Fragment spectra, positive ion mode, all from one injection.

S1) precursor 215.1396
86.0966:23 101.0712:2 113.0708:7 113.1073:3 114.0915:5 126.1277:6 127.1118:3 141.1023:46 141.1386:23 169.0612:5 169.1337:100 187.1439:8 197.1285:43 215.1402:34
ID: Ion C10H19N2O3+, likely [M+H]+ of C10H18N2O3; structure open. Estimated probability 0.96. Retention time: 39 s.
Assigned peaks: 86.0966 C5H12N+ | 113.0708 C5H9N2O+ | 114.0915 C6H12NO+ | 126.1277 C8H16N+ | 141.1023 C7H13N2O+ | 141.1386 C8H17N2+ | 169.1337 C9H17N2O+ | 187.1439 C9H19N2O2+ | 197.1285 C10H17N2O2+ | 215.1402 C10H19N2O3+ (precursor)
Structure candidates for C10H18N2O3 [M+H]+, most likely first: 0.23 CC(C)CC1NC(=O)C(C(C)O)NC1=O | 0.10 3-butan-2-yl-6-(1-hydroxyethyl)piperazine-2,5-dione, CCC(C)C1NC(=O)C(C(C)O)NC1=O (in silico) | 0.03 CC(C)CC1NC(C(C)C(=O)O)NC1=O | 0.64 something else

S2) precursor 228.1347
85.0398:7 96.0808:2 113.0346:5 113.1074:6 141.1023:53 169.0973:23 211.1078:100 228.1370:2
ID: Ion C10H18N3O3+, likely [M+H]+ of C10H17N3O3; structure open. Likely class: Carboxylic acids and derivatives. Estimated probability 0.90. Retention time: 40 s.
Assigned peaks: 85.0398 C3H5N2O+ | 113.0346 C4H5N2O2+ | 113.1074 C6H13N2+ | 141.1023 C7H13N2O+ | 169.0973 C8H13N2O2+ | 211.1078 C10H15N2O3+ | 228.1370 C10H18N3O3+ (precursor)
Structure candidates for C10H17N3O3 [M+H]+, most likely first: 0.39 Cordycedipeptide A, CCC(C)C1NC(=O)C(CC(N)=O)NC1=O | 0.20 CC(C)CC1NC(=O)C(CC(N)=O)NC1=O | 0.41 something else

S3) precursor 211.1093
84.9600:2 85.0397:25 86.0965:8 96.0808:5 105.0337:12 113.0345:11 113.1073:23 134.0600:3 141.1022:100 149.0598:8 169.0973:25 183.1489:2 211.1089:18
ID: Ion formula C10H15N2O3+; adduct and structure open. Likely class: Carboxylic acids and derivatives. Estimated probability 0.94. Retention time: 40 s.
Assigned peaks: 85.0397 C3H5N2O+ | 86.0965 C5H12N+ | 96.0808 C6H10N+ | 105.0337 C7H5O+ | 113.0345 C4H5N2O2+ | 113.1073 C6H13N2+ | 141.1022 C7H13N2O+ | 149.0598 C9H9O2+ | 169.0973 C8H13N2O2+ | 211.1089 C10H15N2O3+ (precursor)
Structure candidates for C10H16N2O4 [M+H-H2O]+, most likely first: 0.29 CC(C)CC1NC(=O)C(CC(=O)O)NC1=O | 0.71 something else

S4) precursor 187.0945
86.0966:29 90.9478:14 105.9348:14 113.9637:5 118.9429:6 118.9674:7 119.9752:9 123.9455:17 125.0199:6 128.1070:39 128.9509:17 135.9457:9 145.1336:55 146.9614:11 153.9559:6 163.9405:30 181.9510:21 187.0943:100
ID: No confident match or formula. Retention time: 40 s.

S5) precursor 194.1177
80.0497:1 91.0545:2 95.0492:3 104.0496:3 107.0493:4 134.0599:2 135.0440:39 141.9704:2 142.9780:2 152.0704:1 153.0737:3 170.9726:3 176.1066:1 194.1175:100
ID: Ion formula C11H16NO2+; adduct and structure open. Estimated probability 1.00. Retention time: 41 s.
Assigned peaks: 91.0545 C7H7+ | 95.0492 C6H7O+ | 104.0496 C7H6N+ | 107.0493 C7H7O+ | 134.0599 C8H8NO+ | 135.0440 C8H7O2+ | 194.1175 C11H16NO2+ (precursor)

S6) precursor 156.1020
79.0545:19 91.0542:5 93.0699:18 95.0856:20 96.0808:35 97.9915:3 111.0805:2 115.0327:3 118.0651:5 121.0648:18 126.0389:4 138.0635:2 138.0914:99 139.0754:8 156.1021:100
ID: Ion formula C8H14NO2+; adduct and structure open. Estimated probability 0.99. Retention time: 42 s.
Assigned peaks: 79.0545 C6H7+ | 91.0542 C7H7+ | 93.0699 C7H9+ | 95.0856 C7H11+ | 96.0808 C6H10N+ | 121.0648 C8H9O+ | 138.0914 C8H12NO+ | 139.0754 C8H11O2+ | 156.1021 C8H14NO2+ (precursor)

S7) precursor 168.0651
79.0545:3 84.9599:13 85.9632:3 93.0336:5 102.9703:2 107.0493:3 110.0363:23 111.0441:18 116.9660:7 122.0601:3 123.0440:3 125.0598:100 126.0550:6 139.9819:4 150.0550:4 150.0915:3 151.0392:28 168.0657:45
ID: Ion formula C8H10NO3+; adduct and structure open. Likely class: Phenols. Estimated probability 1.00. Retention time: 42 s.
Assigned peaks: 93.0336 C6H5O+ | 110.0363 C6H6O2+• | 111.0441 C6H7O2+ | 125.0598 C7H9O2+ | 126.0550 C6H8NO2+ | 150.0550 C8H8NO2+ | 151.0392 C8H7O3+ | 168.0657 C8H10NO3+ (precursor)

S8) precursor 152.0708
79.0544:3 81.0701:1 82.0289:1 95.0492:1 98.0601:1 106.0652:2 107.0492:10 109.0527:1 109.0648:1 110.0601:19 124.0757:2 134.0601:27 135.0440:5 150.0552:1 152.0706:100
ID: Ion C8H10NO2+, likely [M+H]+ of C8H9NO2; structure open. Estimated probability 0.80. Retention time: 44 s.
Assigned peaks: 79.0544 C6H7+ | 98.0601 C5H8NO+ | 106.0652 C7H8N+ | 107.0492 C7H7O+ | 109.0648 C7H9O+ | 110.0601 C6H8NO+ | 124.0757 C7H10NO+ | 134.0601 C8H8NO+ | 135.0440 C8H7O2+ | 152.0706 C8H10NO2+ (precursor)

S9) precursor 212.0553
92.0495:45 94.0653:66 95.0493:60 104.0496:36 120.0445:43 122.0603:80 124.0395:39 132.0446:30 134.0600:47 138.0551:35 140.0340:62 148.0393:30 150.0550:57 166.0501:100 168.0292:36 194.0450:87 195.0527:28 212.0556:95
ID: Ion C9H10NO5+, likely [M+H]+ of C9H9NO5; structure open. Estimated probability 0.85. Retention time: 45 s.
Assigned peaks: 92.0495 C6H6N+ | 94.0653 C6H8N+ | 95.0493 C6H7O+ | 104.0496 C7H6N+ | 120.0445 C7H6NO+ | 122.0603 C7H8NO+ | 124.0395 C6H6NO2+ | 132.0446 C8H6NO+ | 134.0600 C8H8NO+ | 138.0551 C7H8NO2+ | 140.0340 C6H6NO3+ | 148.0393 C8H6NO2+ | 150.0550 C8H8NO2+ | 166.0501 C8H8NO3+ | 168.0292 C7H6NO4+ | 194.0450 C9H8NO4+ | 195.0527 C9H9NO4+• | 212.0556 C9H10NO5+ (precursor)
Structure candidates for C9H9NO5 [M+H]+, most likely first: 0.40 DIMBOA, COc1ccc2c(c1)OC(O)C(=O)N2O | 0.13 O=CC(C(=O)O)=C1C=CNC(C(=O)O)C1 | 0.12 Betalamic acid, O=CC=C1C=C(C(=O)O)NC(C(=O)O)C1 | 0.04 O=C(O)C(=O)C=CC1=CNC(C(=O)O)C1 | 0.31 something else

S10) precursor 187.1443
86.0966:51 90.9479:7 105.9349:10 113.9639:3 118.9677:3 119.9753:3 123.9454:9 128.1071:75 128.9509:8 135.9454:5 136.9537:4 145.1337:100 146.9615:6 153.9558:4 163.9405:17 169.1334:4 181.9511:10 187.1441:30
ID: [M+H]+ of N-(5-acetamidopentyl)acetamide (C9H18N2O2); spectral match. CC(=O)NCCCCCNC(C)=O Stereochemistry is not determined. Belongs to Organic acids and derivatives / Carboxylic acids and derivatives. Retention time: 46 s.
Assigned peaks: 86.0966 C5H12N+ | 128.1071 C7H14NO+ | 145.1337 C7H17N2O+ | 169.1334 C9H17N2O+ | 187.1441 C9H19N2O2+ (precursor)

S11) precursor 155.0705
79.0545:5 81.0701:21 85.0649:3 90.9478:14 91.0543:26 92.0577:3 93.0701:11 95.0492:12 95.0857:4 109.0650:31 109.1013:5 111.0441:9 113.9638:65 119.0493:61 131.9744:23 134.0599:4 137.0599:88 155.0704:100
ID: Ion formula C8H11O3+; adduct and structure open. Possibly formed in the source. Estimated probability 1.00. Retention time: 46 s.
Assigned peaks: 79.0545 C6H7+ | 81.0701 C6H9+ | 91.0543 C7H7+ | 93.0701 C7H9+ | 95.0492 C6H7O+ | 109.0650 C7H9O+ | 111.0441 C6H7O2+ | 119.0493 C8H7O+ | 137.0599 C8H9O2+ | 155.0704 C8H11O3+ (precursor)

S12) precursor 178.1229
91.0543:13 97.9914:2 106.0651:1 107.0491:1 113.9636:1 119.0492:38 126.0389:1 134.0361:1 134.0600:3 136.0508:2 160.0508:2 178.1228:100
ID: Ion formula C11H16NO+; adduct and structure open. Estimated probability 1.00. Retention time: 47 s.
Assigned peaks: 91.0543 C7H7+ | 119.0492 C8H7O+ | 134.0600 C8H8NO+ | 178.1228 C11H16NO+ (precursor)

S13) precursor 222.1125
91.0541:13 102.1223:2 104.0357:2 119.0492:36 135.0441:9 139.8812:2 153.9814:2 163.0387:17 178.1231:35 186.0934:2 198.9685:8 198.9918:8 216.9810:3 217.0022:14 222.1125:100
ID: Ion formula C12H16NO3+; adduct and structure open. Estimated probability 1.00. Retention time: 51 s.
Assigned peaks: 91.0541 C7H7+ | 119.0492 C8H7O+ | 135.0441 C8H7O2+ | 163.0387 C9H7O3+ | 178.1231 C11H16NO+ | 222.1125 C12H16NO3+ (precursor)

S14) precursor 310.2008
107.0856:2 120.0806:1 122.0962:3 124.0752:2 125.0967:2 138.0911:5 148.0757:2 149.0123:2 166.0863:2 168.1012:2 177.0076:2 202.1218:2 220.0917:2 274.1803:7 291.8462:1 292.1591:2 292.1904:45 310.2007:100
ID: Ion formula C17H28NO4+; adduct and structure open. Estimated probability 0.93. Retention time: 53 s.
Assigned peaks: 122.0962 C8H12N+ | 138.0911 C8H12NO+ | 148.0757 C9H10NO+ | 166.0863 C9H12NO2+ | 274.1803 C17H24NO2+ | 292.1904 C17H26NO3+ | 310.2007 C17H28NO4+ (precursor)
Structure candidates for C17H27NO4 [M+H]+, most likely first: 0.06 Cyclizidine C, CC(C=CC1CC1)=CC1C(O)C(C)(O)C2C(O)C(O)CCN12 | 0.05 CC(=CC=CCCO)CC1C(O)C(C)(O)C2C3OC3CCN12 (in silico) | 0.89 something else

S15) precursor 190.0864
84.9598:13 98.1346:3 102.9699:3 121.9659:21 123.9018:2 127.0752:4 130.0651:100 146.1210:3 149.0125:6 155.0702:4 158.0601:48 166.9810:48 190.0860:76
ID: Ion C11H12NO2+, likely [M+H]+ of C11H11NO2; structure open. Estimated probability 0.94. Retention time: 54 s.
Assigned peaks: 130.0651 C9H8N+ | 158.0601 C10H8NO+ | 190.0860 C11H12NO2+ (precursor)
Structure candidates for C11H11NO2 [M+H]+, most likely first: 0.18 Indole-3-propionic acid, O=C(O)CCc1c[nH]c2ccccc12 | 0.82 something else

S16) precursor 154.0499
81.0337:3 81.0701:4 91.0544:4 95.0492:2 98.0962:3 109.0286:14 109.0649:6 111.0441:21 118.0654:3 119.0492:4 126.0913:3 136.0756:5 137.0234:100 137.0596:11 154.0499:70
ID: Ion formula C7H8NO3+; adduct and structure open. Likely class: Benzene and substituted derivatives. Estimated probability 1.00. Retention time: 56 s.
Assigned peaks: 109.0286 C6H5O2+ | 111.0441 C6H7O2+ | 137.0234 C7H5O3+ | 154.0499 C7H8NO3+ (precursor)

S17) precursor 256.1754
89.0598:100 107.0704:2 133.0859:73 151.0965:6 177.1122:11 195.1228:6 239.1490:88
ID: [M+NH4]+ of C10H22O6: pentaethylene glycol, OCCOCCOCCOCCOCCO. Likely class: Organooxygen compounds. Estimated probability 0.91. Retention time: 59 s.
Assigned peaks: 89.0598 C4H9O2+ | 133.0859 C6H13O3+ | 151.0965 C6H15O4+ | 177.1122 C8H17O4+ | 195.1228 C8H19O5+ | 239.1490 C10H23O6+
Structure candidates for C10H22O6 [M+NH4]+, most likely first: 0.91 pentaethylene glycol, OCCOCCOCCOCCOCCO | 0.09 something else

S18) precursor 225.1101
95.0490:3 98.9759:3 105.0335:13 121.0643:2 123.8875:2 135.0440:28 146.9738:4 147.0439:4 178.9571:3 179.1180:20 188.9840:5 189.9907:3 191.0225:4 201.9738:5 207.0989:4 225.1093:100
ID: No annotation. Retention time: 59 s.

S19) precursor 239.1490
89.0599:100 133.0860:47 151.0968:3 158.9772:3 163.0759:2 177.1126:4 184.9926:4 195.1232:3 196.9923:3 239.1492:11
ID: Ion formula C10H23O6+; adduct and structure open. Likely class: Organooxygen compounds. Estimated probability 1.00. Possibly an in-source product of S17. Retention time: 61 s.
Assigned peaks: 89.0599 C4H9O2+ | 133.0860 C6H13O3+ | 239.1492 C10H23O6+ (precursor)

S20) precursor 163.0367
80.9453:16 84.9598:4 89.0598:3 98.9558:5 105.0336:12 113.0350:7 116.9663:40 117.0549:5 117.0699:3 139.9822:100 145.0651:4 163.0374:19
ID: Unknown. Retention time: 61 s.

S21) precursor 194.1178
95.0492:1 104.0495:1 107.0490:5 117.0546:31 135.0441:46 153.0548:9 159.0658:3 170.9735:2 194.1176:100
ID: Ion formula C11H16NO2+; adduct and structure open. Estimated probability 0.99. Retention time: 64 s.
Assigned peaks: 107.0490 C7H7O+ | 135.0441 C8H7O2+ | 194.1176 C11H16NO2+ (precursor)

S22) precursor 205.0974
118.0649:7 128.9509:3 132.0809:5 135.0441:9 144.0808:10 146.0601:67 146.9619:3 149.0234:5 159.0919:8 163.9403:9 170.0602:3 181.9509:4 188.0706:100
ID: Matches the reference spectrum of Tryptophan. Formula C11H12N2O2, ion [M+H]+, structure NC(Cc1c[nH]c2ccccc12)C(=O)O. The isomer O=C(O)CNCc1c[nH]c2ccccc12 fits about as well. Class: Organoheterocyclic compounds / Indoles and derivatives. Retention time: 64 s.
Assigned peaks: 118.0649 C8H8N+ | 132.0809 C9H10N+ | 144.0808 C10H10N+ | 146.0601 C9H8NO+ | 159.0919 C10H11N2+ | 170.0602 C11H8NO+ | 188.0706 C11H10NO2+

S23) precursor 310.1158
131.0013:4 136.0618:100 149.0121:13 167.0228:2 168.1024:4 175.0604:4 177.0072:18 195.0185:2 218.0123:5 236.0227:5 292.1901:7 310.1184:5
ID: Ion C12H16N5O5+, likely [M+H]+ of C12H15N5O5; structure open. Estimated probability 0.94. Retention time: 70 s.
Assigned peaks: 136.0618 C5H6N5+ | 168.1024 C9H14NO2+ | 175.0604 C7H11O5+ | 310.1184 C12H16N5O5+ (precursor)
Structure candidates for C12H15N5O5 [M+H]+, most likely first: 0.30 CC(=O)OCC1OC(n2cnc3c(N)ncnc32)C(O)C1O | 0.26 CC(=O)OC1C(O)C(CO)OC1n1cnc2c(N)ncnc21 | 0.06 CC(=O)OC1C(CO)OC(n2cnc3c(N)ncnc32)C1O | 0.03 Nc1ncnc2c1ncn2C1OC(CCC(=O)O)C(O)C1O | 0.35 something else

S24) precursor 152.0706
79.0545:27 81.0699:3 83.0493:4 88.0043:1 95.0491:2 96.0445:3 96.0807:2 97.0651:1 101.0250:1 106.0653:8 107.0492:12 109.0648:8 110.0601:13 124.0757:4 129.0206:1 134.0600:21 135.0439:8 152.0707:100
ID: Ion formula C8H10NO2+; adduct and structure open. Estimated probability 1.00. Retention time: 71 s.
Assigned peaks: 79.0545 C6H7+ | 81.0699 C6H9+ | 83.0493 C5H7O+ | 95.0491 C6H7O+ | 96.0445 C5H6NO+ | 96.0807 C6H10N+ | 106.0653 C7H8N+ | 107.0492 C7H7O+ | 109.0648 C7H9O+ | 110.0601 C6H8NO+ | 124.0757 C7H10NO+ | 134.0600 C8H8NO+ | 135.0439 C8H7O2+ | 152.0707 C8H10NO2+ (precursor)

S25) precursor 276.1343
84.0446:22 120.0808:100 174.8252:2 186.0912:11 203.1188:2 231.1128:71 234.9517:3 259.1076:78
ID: Ion formula C14H18N3O3+; adduct and structure open. Likely class: Carboxylic acids and derivatives. Estimated probability 1.00. Retention time: 72 s.
Assigned peaks: 84.0446 C4H6NO+ | 120.0808 C8H10N+ | 186.0912 C12H12NO+ | 231.1128 C13H15N2O2+ | 259.1076 C14H15N2O3+
Structure candidates for C14H17N3O3 [M+H]+, most likely first: 0.30 Cyclo(S-Phe-S-Gln), NC(=O)CCC1NC(=O)C(Cc2ccccc2)NC1=O | 0.70 something else

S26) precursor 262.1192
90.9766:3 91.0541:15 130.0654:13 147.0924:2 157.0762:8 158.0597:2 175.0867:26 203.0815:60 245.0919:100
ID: Ion formula C13H16N3O3+; adduct and structure open. Estimated probability 1.00. Retention time: 73 s.
Assigned peaks: 91.0541 C7H7+ | 130.0654 C9H8N+ | 157.0762 C10H9N2+ | 175.0867 C10H11N2O+ | 203.0815 C11H11N2O2+ | 245.0919 C13H13N2O3+

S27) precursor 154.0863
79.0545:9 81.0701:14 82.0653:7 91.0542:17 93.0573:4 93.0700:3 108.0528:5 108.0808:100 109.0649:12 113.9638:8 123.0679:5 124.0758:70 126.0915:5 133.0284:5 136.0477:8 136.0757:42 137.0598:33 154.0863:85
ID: Ion formula C8H12NO2+; adduct and structure open. Estimated probability 0.98. Retention time: 76 s.
Assigned peaks: 79.0545 C6H7+ | 81.0701 C6H9+ | 82.0653 C5H8N+ | 91.0542 C7H7+ | 108.0808 C7H10N+ | 109.0649 C7H9O+ | 124.0758 C7H10NO+ | 126.0915 C7H12NO+ | 136.0757 C8H10NO+ | 137.0598 C8H9O2+ | 154.0863 C8H12NO2+ (precursor)

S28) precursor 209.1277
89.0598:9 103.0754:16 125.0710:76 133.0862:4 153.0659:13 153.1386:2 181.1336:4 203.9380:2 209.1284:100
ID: Ion formula C11H17N2O2+; adduct and structure open. Estimated probability 0.97. Retention time: 77 s.
Assigned peaks: 103.0754 C5H11O2+ | 125.0710 C6H9N2O+ | 153.0659 C7H9N2O2+ | 181.1336 C10H17N2O+ | 209.1284 C11H17N2O2+ (precursor)

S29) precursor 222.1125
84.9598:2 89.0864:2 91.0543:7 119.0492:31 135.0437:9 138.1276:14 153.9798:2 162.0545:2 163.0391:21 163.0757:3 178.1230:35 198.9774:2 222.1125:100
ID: Ion formula C12H16NO3+; adduct and structure open. Estimated probability 1.00. Retention time: 79 s.
Assigned peaks: 91.0543 C7H7+ | 119.0492 C8H7O+ | 135.0437 C8H7O2+ | 138.1276 C9H16N+ | 162.0545 C9H8NO2+ | 163.0391 C9H7O3+ | 163.0757 C10H11O2+ | 178.1230 C11H16NO+ | 222.1125 C12H16NO3+ (precursor)

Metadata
Species: Amycolatopsis
Instrument: Q-Exactive
Study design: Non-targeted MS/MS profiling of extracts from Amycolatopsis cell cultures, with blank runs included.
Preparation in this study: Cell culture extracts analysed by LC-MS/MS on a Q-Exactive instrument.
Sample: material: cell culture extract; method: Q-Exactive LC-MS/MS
Title: Amycolatopsis Extracts
